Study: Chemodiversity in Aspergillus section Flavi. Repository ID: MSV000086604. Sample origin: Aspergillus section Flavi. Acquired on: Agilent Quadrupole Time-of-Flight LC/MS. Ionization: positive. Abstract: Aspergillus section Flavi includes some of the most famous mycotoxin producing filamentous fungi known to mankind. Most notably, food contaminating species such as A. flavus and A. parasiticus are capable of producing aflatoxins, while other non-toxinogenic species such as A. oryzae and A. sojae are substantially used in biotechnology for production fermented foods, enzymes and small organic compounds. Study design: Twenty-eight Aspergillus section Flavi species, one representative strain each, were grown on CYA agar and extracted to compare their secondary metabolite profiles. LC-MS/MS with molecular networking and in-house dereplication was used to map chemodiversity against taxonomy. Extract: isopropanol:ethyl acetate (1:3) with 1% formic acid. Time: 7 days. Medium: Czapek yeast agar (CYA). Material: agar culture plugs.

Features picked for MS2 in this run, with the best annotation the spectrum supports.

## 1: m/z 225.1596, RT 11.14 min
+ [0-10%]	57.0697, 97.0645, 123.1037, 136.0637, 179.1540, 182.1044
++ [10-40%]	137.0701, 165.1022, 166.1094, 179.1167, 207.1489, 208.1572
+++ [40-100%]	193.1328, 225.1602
The ion is C12H21N2O2+. Class: Diazines. (p = 1.00).
Fragment ions: 57.0697: C4H9+ | 97.0645: C6H9O+ | 137.0701: C7H9N2O+ (loss of C5H12O) | 165.1022: C9H13N2O+ (loss of C3H8O) | 166.1094: C9H14N2O+• | 179.1167: C10H15N2O+ (loss of C2H6O) | 179.1540: C11H19N2+ (loss of CH2O2) | 193.1328: C11H17N2O+ (loss of CH4O) | 207.1489: C12H19N2O+ (loss of H2O) | 208.1572: C12H20N2O+• | 225.1602: precursor

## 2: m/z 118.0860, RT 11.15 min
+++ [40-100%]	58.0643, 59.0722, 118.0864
The ion is C5H12NO2+. (p = 1.00).
Fragment ions: 58.0643: C3H8N+ (loss of C2H4O2) | 118.0864: precursor

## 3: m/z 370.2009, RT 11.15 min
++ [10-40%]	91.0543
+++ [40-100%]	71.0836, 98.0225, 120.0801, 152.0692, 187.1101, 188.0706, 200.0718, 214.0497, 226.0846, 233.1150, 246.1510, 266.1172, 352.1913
The ion is C22H28NO4+. (p = 0.95).
Fragment ions: 91.0543: C7H7+ | 98.0225: C4H4NO2+ | 120.0801: C8H10N+ | 152.0692: C8H10NO2+ | 187.1101: C13H15O+ | 188.0706: C11H10NO2+ | 214.0497: C12H8NO3+ | 226.0846: C14H12NO2+ | 266.1172: C17H16NO2+ | 352.1913: C22H26NO3+ (loss of H2O)

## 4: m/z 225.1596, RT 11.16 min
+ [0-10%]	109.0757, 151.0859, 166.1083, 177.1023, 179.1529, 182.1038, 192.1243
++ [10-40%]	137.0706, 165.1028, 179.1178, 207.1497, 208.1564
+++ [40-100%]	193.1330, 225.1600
The ion is C12H21N2O2+. Class: Diazines. (p = 1.00).
Fragment ions: 109.0757: C6H9N2+ | 137.0706: C7H9N2O+ (loss of C5H12O) | 165.1028: C9H13N2O+ (loss of C3H8O) | 177.1023: C10H13N2O+ (loss of C2H8O) | 179.1178: C10H15N2O+ (loss of C2H6O) | 193.1330: C11H17N2O+ (loss of CH4O) | 207.1497: C12H19N2O+ (loss of H2O) | 208.1564: C12H20N2O+• | 225.1600: precursor

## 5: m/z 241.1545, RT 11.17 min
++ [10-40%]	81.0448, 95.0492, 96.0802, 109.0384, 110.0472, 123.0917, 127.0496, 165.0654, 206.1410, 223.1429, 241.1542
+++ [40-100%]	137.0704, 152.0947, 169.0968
C12H21N2O3+; most likely C12H20N2O3 as [M+H]+. No structure assigned. Class: Diazines. (p = 0.95).
Fragment ions: 81.0448: C4H5N2+ | 95.0492: C6H7O+ | 96.0802: C6H10N+ | 109.0384: C5H5N2O+ | 110.0472: C5H6N2O+• | 123.0917: C7H11N2+ | 127.0496: C5H7N2O2+ | 137.0704: C7H9N2O+ | 152.0947: C8H12N2O+• | 169.0968: C8H13N2O2+ (loss of C4H8O) | 206.1410: C12H18N2O+• | 223.1429: C12H19N2O2+ (loss of H2O) | 241.1542: precursor
Possible structures for C12H20N2O3 [M+H]+ (probability): Neohydroxyaspergillic Acid, CC(C)Cc1ncc(C(O)C(C)C)n(O)c1=O, p=0.19 | CCC(C)(O)c1cnc(CC(C)C)c(=O)n1O, p=0.16 | something else, p=0.65

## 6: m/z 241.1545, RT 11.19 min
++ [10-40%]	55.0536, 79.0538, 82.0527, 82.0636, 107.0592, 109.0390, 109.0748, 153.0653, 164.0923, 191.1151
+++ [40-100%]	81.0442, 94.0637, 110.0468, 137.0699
C12H21N2O3+; most likely C12H20N2O3 as [M+H]+. No structure assigned. Class: Diazines. (p = 0.91).
Fragment ions: 55.0536: C4H7+ | 79.0538: C6H7+ | 81.0442: C4H5N2+ | 107.0592: C6H7N2+ | 109.0390: C5H5N2O+ | 109.0748: C6H9N2+ | 110.0468: C5H6N2O+• | 137.0699: C7H9N2O+ | 153.0653: C7H9N2O2+ (loss of C5H12O)
Possible structures for C12H20N2O3 [M+H]+ (probability): CCC(C)(O)c1cnc(CC(C)C)c(=O)n1O, p=0.23 | Neohydroxyaspergillic Acid, CC(C)Cc1ncc(C(O)C(C)C)n(O)c1=O, p=0.19 | something else, p=0.58

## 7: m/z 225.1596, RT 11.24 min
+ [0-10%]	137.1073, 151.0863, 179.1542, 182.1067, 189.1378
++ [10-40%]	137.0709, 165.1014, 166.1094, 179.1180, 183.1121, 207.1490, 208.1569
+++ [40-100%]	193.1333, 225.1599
The ion is C12H21N2O2+. Class: Diazines. (p = 1.00).
Fragment ions: 137.0709: C7H9N2O+ (loss of C5H12O) | 137.1073: C8H13N2+ (loss of C4H8O2) | 151.0863: C8H11N2O+ (loss of C4H10O) | 165.1014: C9H13N2O+ (loss of C3H8O) | 166.1094: C9H14N2O+• | 179.1180: C10H15N2O+ (loss of C2H6O) | 179.1542: C11H19N2+ (loss of CH2O2) | 183.1121: C9H15N2O2+ (loss of C3H6) | 189.1378: C12H17N2+ (loss of 2 H2O) | 193.1333: C11H17N2O+ (loss of CH4O) | 207.1490: C12H19N2O+ (loss of H2O) | 208.1569: C12H20N2O+• | 225.1599: precursor

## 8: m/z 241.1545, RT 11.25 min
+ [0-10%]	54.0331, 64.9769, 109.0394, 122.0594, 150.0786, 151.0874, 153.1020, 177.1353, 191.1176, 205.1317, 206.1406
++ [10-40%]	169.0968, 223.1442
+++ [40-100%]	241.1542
C12H21N2O3+; most likely C12H20N2O3 as [M+H]+. No structure assigned. Class: Diazines. (p = 0.93).
Fragment ions: 54.0331: C3H4N+ | 109.0394: C5H5N2O+ | 122.0594: C7H8NO+ | 150.0786: C8H10N2O+• | 153.1020: C8H13N2O+ (loss of C4H8O2) | 169.0968: C8H13N2O2+ (loss of C4H8O) | 191.1176: C11H15N2O+ (loss of CH6O2) | 205.1317: C12H17N2O+ (loss of 2 H2O) | 206.1406: C12H18N2O+• | 223.1442: C12H19N2O2+ (loss of H2O) | 241.1542: precursor
Possible structures for C12H20N2O3 [M+H]+ (probability): CC(C)Cc1ncc(C(O)C(C)C)[n+]([O-])c1O, p=0.29 | CCC(C)(O)c1cnc(CC(C)C)c(=O)n1O, p=0.14 | something else, p=0.57
